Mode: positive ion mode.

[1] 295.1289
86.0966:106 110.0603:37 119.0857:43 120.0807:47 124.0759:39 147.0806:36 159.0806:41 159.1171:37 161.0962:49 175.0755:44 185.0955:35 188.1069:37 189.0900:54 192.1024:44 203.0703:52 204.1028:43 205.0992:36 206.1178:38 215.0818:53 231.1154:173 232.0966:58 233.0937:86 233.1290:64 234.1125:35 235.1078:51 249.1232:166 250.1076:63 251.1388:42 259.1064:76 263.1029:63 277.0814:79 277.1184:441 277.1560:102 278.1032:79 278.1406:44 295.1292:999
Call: Composition C14H19N2O5+; not identified further. tR 2.6 min.
Peak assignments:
86.0966 = C5H12N+
110.0603 = C6H8NO+
119.0857 = C9H11+
120.0807 = C8H10N+
124.0759 = C7H10NO+
147.0806 = C10H11O+
159.0806 = C11H11O+
159.1171 = C12H15+
161.0962 = C11H13O+
175.0755 = C11H11O2+
185.0955 = C13H13O+
188.1069 = C12H14NO+
192.1024 = C11H14NO2+
203.0703 = C12H11O3+ (C2H8N2O2 lost)
204.1028 = C12H14NO2+ (C2H5NO3 lost)
206.1178 = C12H16NO2+ (C2H3NO3 lost)
215.0818 = C12H11N2O2+ (C2H8O3 lost)
232.0966 = C13H14NO3+ (CH5NO2 lost)
233.1290 = C13H17N2O2+ (CH2O3 lost)
234.1125 = C13H16NO3+ (CH3NO2 lost)
235.1078 = C12H15N2O3+ (C2H4O2 lost)
249.1232 = C13H17N2O3+ (CH2O2 lost)
250.1076 = C13H16NO4+ (CH3NO lost)
251.1388 = C13H19N2O3+ (CO2 lost)
263.1029 = C13H15N2O4+ (CH4O lost)
277.1184 = C14H17N2O4+ (H2O lost)
278.1032 = C14H16NO5+ (NH3 lost)
295.1292 = precursor

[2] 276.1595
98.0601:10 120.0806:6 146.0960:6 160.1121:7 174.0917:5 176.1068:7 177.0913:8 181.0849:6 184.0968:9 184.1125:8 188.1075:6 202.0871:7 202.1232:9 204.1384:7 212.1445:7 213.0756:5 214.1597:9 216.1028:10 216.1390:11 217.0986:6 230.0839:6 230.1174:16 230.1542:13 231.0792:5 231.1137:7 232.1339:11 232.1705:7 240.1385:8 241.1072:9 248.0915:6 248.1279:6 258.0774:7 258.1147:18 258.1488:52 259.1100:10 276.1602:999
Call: Composition C16H22NO3+; not identified further. tR 2.6 min.
Chance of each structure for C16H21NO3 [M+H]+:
O=C1CC2=C(CCCN3CCC4=CCC(O)CC423)CO1 (0.11)
Annotine, CC12CC34C5CCCN3CC=CC4(O)C1CC5OC2=O (0.05)
Annotinine, CC1CC23C4CCCN2CC2OC2C13C1CC4OC1=O (0.05)
other (0.79)
Peak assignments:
98.0601 = C5H8NO+
120.0806 = C8H10N+
146.0960 = C10H12N+
160.1121 = C11H14N+
174.0917 = C11H12NO+
176.1068 = C11H14NO+
177.0913 = C11H13O2+ (C5H9NO lost)
184.0968 = C9H14NO3+ (C7H8 lost)
184.1125 = C13H14N+ (C3H8O3 lost)
188.1075 = C12H14NO+ (C4H8O2 lost)
202.0871 = C12H12NO2+ (C4H10O lost)
202.1232 = C13H16NO+ (C3H6O2 lost)
204.1384 = C13H18NO+ (C3H4O2 lost)
212.1445 = C15H18N+ (CH2O2 + H2O lost)
214.1597 = C15H20N+ (CH2O3 lost)
216.1028 = C13H14NO2+ (C3H8O lost)
216.1390 = C14H18NO+ (C2H4O2 lost)
230.1174 = C14H16NO2+ (C2H6O lost)
230.1542 = C15H20NO+ (CH2O2 lost)
232.1339 = C14H18NO2+ (C2H4O lost)
232.1705 = C15H22NO+ (CO2 lost)
240.1385 = C16H18NO+ (2 H2O lost)
248.1279 = C14H18NO3+ (C2H4 lost)
258.1488 = C16H20NO2+ (H2O lost)
276.1602 = precursor

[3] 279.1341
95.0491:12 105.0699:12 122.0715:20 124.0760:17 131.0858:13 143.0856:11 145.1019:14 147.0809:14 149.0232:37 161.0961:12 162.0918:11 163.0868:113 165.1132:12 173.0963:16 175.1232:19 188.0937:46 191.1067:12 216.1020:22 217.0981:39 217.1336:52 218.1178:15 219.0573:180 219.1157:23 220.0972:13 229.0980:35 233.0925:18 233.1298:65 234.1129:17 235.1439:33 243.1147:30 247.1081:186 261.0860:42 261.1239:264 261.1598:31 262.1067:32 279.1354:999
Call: Composition C14H19N2O4+; not identified further. tR 2.6 min.
Peak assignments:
95.0491 = C6H7O+
105.0699 = C8H9+
124.0760 = C7H10NO+
131.0858 = C10H11+
143.0856 = C11H11+
145.1019 = C11H13+
147.0809 = C10H11O+
149.0232 = C8H5O3+
161.0961 = C11H13O+
162.0918 = C10H12NO+
163.0868 = C9H11N2O+
173.0963 = C12H13O+
175.1232 = C11H15N2+
188.0937 = C11H12N2O+•
191.1067 = C12H15O2+ (C2H4N2O2 lost)
216.1020 = C13H14NO2+ (CH5NO2 lost)
217.0981 = C12H13N2O2+ (C2H6O2 lost)
217.1336 = C13H17N2O+ (CH2O3 lost)
218.1178 = C13H16NO2+ (CH3NO2 lost)
220.0972 = C12H14NO3+ (C2H5NO lost)
229.0980 = C13H13N2O2+ (CH6O2 lost)
233.0925 = C12H13N2O3+ (C2H6O lost)
234.1129 = C13H16NO3+ (CH3NO lost)
235.1439 = C13H19N2O2+ (CO2 lost)
247.1081 = C13H15N2O3+ (CH4O lost)
261.1239 = C14H17N2O3+ (H2O lost)
262.1067 = C14H16NO4+ (NH3 lost)
279.1354 = precursor

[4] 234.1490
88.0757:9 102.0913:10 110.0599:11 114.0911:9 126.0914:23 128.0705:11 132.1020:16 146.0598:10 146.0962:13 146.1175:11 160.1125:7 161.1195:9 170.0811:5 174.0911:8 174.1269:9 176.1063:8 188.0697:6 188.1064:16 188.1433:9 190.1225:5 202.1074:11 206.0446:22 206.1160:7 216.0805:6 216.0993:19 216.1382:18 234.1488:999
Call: Composition C14H20NO2+; not identified further. tR 2.7 min.
Peak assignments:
88.0757 = C4H10NO+
102.0913 = C5H12NO+
110.0599 = C6H8NO+
114.0911 = C6H12NO+
126.0914 = C7H12NO+
128.0705 = C6H10NO2+
132.1020 = C6H14NO2+
146.0598 = C9H8NO+ (C5H12O lost)
146.0962 = C10H12N+ (C4H8O2 lost)
146.1175 = C7H16NO2+ (C7H4 lost)
160.1125 = C11H14N+ (C3H6O2 lost)
161.1195 = C11H15N+•
174.0911 = C11H12NO+ (C3H8O lost)
174.1269 = C12H16N+ (C2H4O2 lost)
176.1063 = C11H14NO+ (C3H6O lost)
188.1064 = C12H14NO+ (C2H6O lost)
188.1433 = C13H18N+ (CH2O2 lost)
190.1225 = C12H16NO+ (C2H4O lost)
216.1382 = C14H18NO+ (H2O lost)
234.1488 = precursor

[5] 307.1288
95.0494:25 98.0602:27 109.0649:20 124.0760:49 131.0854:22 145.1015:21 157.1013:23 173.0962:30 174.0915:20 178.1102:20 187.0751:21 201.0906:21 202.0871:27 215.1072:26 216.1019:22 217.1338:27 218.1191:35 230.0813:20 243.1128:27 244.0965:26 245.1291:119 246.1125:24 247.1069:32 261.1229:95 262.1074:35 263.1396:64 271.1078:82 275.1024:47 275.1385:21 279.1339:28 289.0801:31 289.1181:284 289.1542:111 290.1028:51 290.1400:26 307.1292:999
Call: Composition C15H19N2O5+; not identified further. tR 2.7 min.
Peak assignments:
95.0494 = C6H7O+
98.0602 = C5H8NO+
109.0649 = C7H9O+
124.0760 = C7H10NO+
131.0854 = C10H11+
145.1015 = C11H13+
157.1013 = C12H13+
173.0962 = C12H13O+
174.0915 = C11H12NO+
187.0751 = C12H11O2+
201.0906 = C13H13O2+
202.0871 = C12H12NO2+
215.1072 = C14H15O2+ (CH4N2O3 lost)
216.1019 = C13H14NO2+ (C2H5NO3 lost)
217.1338 = C13H17N2O+ (C2H2O4 lost)
230.0813 = C13H12NO3+ (C2H7NO2 lost)
243.1128 = C14H15N2O2+ (CH2O2 + H2O lost)
244.0965 = C14H14NO3+ (CH5NO2 lost)
245.1291 = C14H17N2O2+ (CH2O3 lost)
246.1125 = C14H16NO3+ (CH3NO2 lost)
261.1229 = C14H17N2O3+ (CH2O2 lost)
262.1074 = C14H16NO4+ (CH3NO lost)
263.1396 = C14H19N2O3+ (CO2 lost)
271.1078 = C15H15N2O3+ (2 H2O lost)
275.1024 = C14H15N2O4+ (CH4O lost)
279.1339 = C14H19N2O4+ (CO lost)
289.1181 = C15H17N2O4+ (H2O lost)
290.1028 = C15H16NO5+ (NH3 lost)
307.1292 = precursor

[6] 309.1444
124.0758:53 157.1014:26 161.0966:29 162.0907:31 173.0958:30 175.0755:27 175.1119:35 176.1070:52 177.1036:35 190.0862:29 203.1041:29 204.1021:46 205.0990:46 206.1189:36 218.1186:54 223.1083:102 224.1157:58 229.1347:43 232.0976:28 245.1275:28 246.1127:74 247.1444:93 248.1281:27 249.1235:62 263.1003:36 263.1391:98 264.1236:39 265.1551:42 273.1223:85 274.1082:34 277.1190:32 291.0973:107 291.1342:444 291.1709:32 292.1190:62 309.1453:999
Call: Composition C15H21N2O5+; not identified further. tR 2.7 min.
Peak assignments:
124.0758 = C7H10NO+
157.1014 = C12H13+
161.0966 = C11H13O+
162.0907 = C10H12NO+
173.0958 = C12H13O+
175.0755 = C11H11O2+
175.1119 = C12H15O+
176.1070 = C11H14NO+
190.0862 = C11H12NO2+
204.1021 = C12H14NO2+
218.1186 = C13H16NO2+ (C2H5NO3 lost)
223.1083 = C11H15N2O3+ (C4H6O2 lost)
224.1157 = C11H16N2O3+•
229.1347 = C14H17N2O+ (CH4O4 lost)
232.0976 = C13H14NO3+ (C2H7NO2 lost)
246.1127 = C14H16NO3+ (CH5NO2 lost)
247.1444 = C14H19N2O2+ (CH2O3 lost)
248.1281 = C14H18NO3+ (CH3NO2 lost)
249.1235 = C13H17N2O3+ (C2H4O2 lost)
263.1391 = C14H19N2O3+ (CH2O2 lost)
264.1236 = C14H18NO4+ (CH3NO lost)
265.1551 = C14H21N2O3+ (CO2 lost)
274.1082 = C15H16NO4+ (H2O + NH3 lost)
277.1190 = C14H17N2O4+ (CH4O lost)
291.1342 = C15H19N2O4+ (H2O lost)
292.1190 = C15H18NO5+ (NH3 lost)
309.1453 = precursor

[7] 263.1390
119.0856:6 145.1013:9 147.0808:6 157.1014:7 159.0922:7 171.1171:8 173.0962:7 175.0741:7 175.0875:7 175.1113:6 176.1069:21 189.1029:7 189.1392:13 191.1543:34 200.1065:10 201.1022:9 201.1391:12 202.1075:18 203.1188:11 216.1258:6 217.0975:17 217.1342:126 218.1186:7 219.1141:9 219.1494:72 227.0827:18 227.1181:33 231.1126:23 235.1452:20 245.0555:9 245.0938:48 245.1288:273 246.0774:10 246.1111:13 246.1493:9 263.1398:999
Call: Composition C14H19N2O3+; not identified further. tR 2.7 min.
Peak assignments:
176.1069 = C11H14NO+ (C3H5NO2 lost)
189.1392 = C12H17N2+ (C2H2O3 lost)
191.1543 = C12H19N2+ (C2O3 lost)
201.1391 = C13H17N2+ (CH2O3 lost)
203.1188 = C12H15N2O+ (C2H4O2 lost)
217.0975 = C12H13N2O2+ (C2H6O lost)
217.1342 = C13H17N2O+ (CH2O2 lost)
219.1494 = C13H19N2O+ (CO2 lost)
227.1181 = C14H15N2O+ (2 H2O lost)
231.1126 = C13H15N2O2+ (CH4O lost)
235.1452 = C13H19N2O2+ (CO lost)
245.1288 = C14H17N2O2+ (H2O lost)
263.1398 = precursor

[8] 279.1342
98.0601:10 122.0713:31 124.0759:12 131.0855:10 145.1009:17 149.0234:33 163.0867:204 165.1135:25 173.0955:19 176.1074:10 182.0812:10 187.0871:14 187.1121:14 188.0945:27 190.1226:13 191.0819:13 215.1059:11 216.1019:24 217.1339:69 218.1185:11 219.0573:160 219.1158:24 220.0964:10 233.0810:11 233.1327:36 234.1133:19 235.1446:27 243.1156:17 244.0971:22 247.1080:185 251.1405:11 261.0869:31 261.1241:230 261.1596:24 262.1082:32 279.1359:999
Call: Composition C14H19N2O4+; not identified further. tR 2.7 min.
Peak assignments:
98.0601 = C5H8NO+
124.0759 = C7H10NO+
131.0855 = C10H11+
145.1009 = C11H13+
149.0234 = C8H5O3+
163.0867 = C9H11N2O+
173.0955 = C12H13O+
176.1074 = C11H14NO+
182.0812 = C9H12NO3+ (C5H7NO lost)
187.0871 = C11H11N2O+ (C3H8O3 lost)
187.1121 = C13H15O+ (CH4N2O3 lost)
188.0945 = C11H12N2O+•
190.1226 = C12H16NO+ (C2H3NO3 lost)
191.0819 = C10H11N2O2+ (C4H8O2 lost)
216.1019 = C13H14NO2+ (CH5NO2 lost)
217.1339 = C13H17N2O+ (CH2O3 lost)
218.1185 = C13H16NO2+ (CH3NO2 lost)
220.0964 = C12H14NO3+ (C2H5NO lost)
233.0810 = C13H13O4+ (CH6N2 lost)
234.1133 = C13H16NO3+ (CH3NO lost)
235.1446 = C13H19N2O2+ (CO2 lost)
244.0971 = C14H14NO3+ (H2O + NH3 lost)
247.1080 = C13H15N2O3+ (CH4O lost)
261.1241 = C14H17N2O3+ (H2O lost)
262.1082 = C14H16NO4+ (NH3 lost)
279.1359 = precursor

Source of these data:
Source given for the study: environmental samples
Acquired on: Q Exactive
Preparation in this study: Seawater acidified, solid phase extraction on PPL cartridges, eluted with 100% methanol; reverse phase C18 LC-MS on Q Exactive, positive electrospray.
This injection: method: C18 reverse phase, Q Exactive, positive ESI; extract: solid phase extraction (PPL), methanol; material: dissolved organic matter from seawater (PPL extract)
Dataset: Lab ETNP 2017 and 2018
